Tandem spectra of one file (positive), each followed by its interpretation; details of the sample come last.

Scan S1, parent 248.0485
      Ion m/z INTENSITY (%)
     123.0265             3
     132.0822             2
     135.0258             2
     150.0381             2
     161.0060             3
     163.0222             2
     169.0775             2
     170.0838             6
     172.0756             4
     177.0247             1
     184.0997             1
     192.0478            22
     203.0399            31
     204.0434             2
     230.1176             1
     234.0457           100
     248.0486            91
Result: Formula C11H9N3O2S ([M+H]+), rings plus double bonds: 9. No structure assigned. Retention 9.3 min.

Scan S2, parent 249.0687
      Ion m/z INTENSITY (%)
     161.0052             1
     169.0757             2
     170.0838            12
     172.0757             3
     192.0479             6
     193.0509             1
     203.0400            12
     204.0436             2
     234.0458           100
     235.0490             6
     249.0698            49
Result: C12H13N2O2S+; most likely C12H12N2O2S as [M+H]+. No structure assigned. Confidence 0.73. Retention 9.3 min.

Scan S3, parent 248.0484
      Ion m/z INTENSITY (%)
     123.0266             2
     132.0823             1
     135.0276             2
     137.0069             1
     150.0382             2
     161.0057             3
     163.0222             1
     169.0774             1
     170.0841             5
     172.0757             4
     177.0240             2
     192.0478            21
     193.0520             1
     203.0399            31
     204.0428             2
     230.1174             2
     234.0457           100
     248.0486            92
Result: Formula only (level 4): C11H9N3O2S, [M+H]+. Retention 9.3 min.

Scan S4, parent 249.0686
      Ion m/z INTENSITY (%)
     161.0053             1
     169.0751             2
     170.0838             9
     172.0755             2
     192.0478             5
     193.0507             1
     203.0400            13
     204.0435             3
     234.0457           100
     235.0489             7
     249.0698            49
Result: C12H13N2O2S+; most likely C12H12N2O2S as [M+H]+. No structure assigned. Confidence 0.73. Retention 9.3 min.

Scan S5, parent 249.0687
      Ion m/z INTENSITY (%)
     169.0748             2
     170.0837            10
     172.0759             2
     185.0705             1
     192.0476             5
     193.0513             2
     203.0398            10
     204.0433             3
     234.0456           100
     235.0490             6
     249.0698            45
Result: C12H13N2O2S+; most likely C12H12N2O2S as [M+H]+. No structure assigned. Confidence 0.73. Retention 9.3 min.

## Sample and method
Source given for the study: environmental samples
Method: carbonyl derivatization
Title: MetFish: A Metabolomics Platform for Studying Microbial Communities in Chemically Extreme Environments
